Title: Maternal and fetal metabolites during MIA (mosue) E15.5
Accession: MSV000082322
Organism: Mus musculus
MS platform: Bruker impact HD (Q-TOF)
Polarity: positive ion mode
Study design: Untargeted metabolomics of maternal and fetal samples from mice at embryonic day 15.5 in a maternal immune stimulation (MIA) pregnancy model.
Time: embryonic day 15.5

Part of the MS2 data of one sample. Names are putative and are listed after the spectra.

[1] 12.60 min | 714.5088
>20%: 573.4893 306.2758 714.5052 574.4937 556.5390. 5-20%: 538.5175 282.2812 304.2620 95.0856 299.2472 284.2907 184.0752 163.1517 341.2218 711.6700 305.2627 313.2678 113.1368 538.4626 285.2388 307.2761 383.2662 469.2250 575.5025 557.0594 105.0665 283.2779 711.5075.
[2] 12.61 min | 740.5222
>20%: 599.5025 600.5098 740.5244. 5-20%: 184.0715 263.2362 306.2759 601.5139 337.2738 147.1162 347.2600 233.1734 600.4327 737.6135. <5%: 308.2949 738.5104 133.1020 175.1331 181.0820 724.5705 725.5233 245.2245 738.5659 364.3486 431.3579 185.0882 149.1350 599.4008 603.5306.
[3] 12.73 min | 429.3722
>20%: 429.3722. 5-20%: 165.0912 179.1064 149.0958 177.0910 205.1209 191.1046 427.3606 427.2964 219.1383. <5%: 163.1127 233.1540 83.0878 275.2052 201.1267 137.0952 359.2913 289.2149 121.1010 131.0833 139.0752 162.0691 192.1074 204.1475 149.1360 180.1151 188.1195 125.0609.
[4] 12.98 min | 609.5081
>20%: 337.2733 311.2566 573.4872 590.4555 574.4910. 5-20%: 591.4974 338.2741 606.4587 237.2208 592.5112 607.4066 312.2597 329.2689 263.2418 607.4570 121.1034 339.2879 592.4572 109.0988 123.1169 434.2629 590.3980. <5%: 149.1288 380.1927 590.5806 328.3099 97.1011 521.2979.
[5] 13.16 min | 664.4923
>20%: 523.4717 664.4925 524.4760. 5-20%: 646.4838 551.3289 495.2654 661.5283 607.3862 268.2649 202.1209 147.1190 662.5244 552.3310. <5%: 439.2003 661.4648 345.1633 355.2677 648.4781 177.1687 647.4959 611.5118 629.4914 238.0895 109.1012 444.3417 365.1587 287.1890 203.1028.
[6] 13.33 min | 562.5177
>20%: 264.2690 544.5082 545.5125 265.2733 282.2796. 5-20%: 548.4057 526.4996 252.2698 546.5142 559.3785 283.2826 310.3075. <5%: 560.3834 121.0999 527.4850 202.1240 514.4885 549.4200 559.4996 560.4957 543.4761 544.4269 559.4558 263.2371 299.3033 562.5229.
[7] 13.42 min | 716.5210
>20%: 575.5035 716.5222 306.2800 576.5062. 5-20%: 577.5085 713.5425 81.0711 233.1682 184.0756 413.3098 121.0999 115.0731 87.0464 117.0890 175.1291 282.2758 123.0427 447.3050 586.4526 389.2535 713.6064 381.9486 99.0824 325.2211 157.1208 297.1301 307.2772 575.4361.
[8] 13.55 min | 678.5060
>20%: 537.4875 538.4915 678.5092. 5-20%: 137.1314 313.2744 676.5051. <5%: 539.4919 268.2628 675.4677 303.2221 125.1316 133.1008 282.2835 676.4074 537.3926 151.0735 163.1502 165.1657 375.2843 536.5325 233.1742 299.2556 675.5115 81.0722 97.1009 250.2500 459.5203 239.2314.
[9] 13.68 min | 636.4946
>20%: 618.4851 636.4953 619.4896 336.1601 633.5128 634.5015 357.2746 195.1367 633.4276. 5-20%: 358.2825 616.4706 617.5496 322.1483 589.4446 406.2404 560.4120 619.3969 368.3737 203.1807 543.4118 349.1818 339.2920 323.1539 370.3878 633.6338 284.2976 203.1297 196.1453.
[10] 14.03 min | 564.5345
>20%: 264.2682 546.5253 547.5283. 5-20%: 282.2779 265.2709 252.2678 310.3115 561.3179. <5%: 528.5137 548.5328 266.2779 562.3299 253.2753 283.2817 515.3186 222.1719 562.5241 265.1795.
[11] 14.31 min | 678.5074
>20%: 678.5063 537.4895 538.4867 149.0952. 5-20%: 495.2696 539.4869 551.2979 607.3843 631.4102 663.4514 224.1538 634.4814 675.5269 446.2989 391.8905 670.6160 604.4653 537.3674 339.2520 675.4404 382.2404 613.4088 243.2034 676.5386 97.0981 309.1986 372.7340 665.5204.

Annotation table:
1 (714.5088): The ion is best explained as C39H73NO8P+.
Peak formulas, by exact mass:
  95.0856: C7H11+
  184.0752: C12H10NO+
  304.2620: C20H34NO+
  538.4626: C36H60NO2+ loss of C3H13O6P
  538.5175: C34H68NO3+ loss of C5H5O5P
  575.5025: C37H67O4+ loss of C2H6NO4P
  714.5052: precursor
2 (740.5222): Composition C41H75NO8P+; not identified further.
Peak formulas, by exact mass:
  147.1162: C11H15+
  233.1734: C12H25O4+
  263.2362: C18H31O+
  308.2949: C20H38NO+
  337.2738: C21H37O3+
  599.5025: C39H67O4+ loss of C2H8NO4P
  600.5098: C35H71NO4P+ loss of C6H4O4
  740.5244: precursor
3 (429.3722): Composition C29H49O2+; not identified further.
Peak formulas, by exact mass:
  121.1010: C9H13+
  137.0952: C9H13O+
  139.0752: C8H11O2+
  149.0958: C10H13O+
  165.0912: C10H13O2+
  177.0910: C11H13O2+
  179.1064: C11H15O2+
  201.1267: C14H17O+
  219.1383: C14H19O2+
  233.1540: C15H21O2+ loss of C14H28
  289.2149: C19H29O2+ loss of C10H20
  429.3722: precursor
4 (609.5081): Composition C37H69O6+; not identified further.
Peak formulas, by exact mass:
  97.1011: C7H13+
  123.1169: C9H15+
  237.2208: C16H29O+
  311.2566: C19H35O3+
  329.2689: C19H37O4+
  337.2733: C21H37O3+
  339.2879: C21H39O3+
  573.4872: C37H65O4+ loss of 2 H2O
  591.4974: C37H67O5+ loss of H2O
5 (664.4923): phosphatidylethanolamine; PE 30:0; C35H70NO8P; [M+H]+. Sum composition; the individual chains are not resolved.
Peak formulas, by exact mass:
  523.4717: C33H63O4+ loss of C2H8NO4P
  664.4925: precursor
6 (562.5177): Cer 18:1;O2/18:2, C36H67NO3, [M+H]+; ceramide by its class-specific fragments. Double-bond positions are not determined.
Peak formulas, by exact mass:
  264.2690: C18H34N+
  282.2796: C18H36NO+
  544.5082: C36H66NO2+ loss of H2O
  562.5229: precursor
7 (716.5210): Composition C39H75NO8P+; not identified further. Likely class: Glycerophospholipids.
Peak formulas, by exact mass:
  184.0756: C12H10NO+
  575.5035: C37H67O4+ loss of C2H8NO4P
  716.5222: precursor
8 (678.5060): Fragments are those of a phosphatidylethanolamine. Mass fits PE 31:0, C36H72NO8P, as [M+H]+. Only the total of carbons and double bonds is known.
Peak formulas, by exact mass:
  125.1316: C9H17+
  137.1314: C10H17+
  268.2628: C17H34NO+
  313.2744: C19H37O3+
  537.4875: C34H65O4+ loss of C2H8NO4P
  678.5092: precursor
9 (636.4946): No annotation.
10 (564.5345): ceramide; Cer 18:1;O2/18:1; C36H69NO3; [M+H]+.
Peak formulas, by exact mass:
  252.2678: C17H34N+
  264.2682: C18H34N+
  282.2779: C18H36NO+
  528.5137: C36H66NO+ loss of 2 H2O
  546.5253: C36H68NO2+ loss of H2O
11 (678.5074): [M+H]+ of PE 31:0, C36H72NO8P (rule-based lipid annotation).
Peak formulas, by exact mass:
  149.0952: C10H13O+
  339.2520: C20H35O4+
  634.4814: C34H69NO7P+ loss of C2H4O
  678.5063: precursor
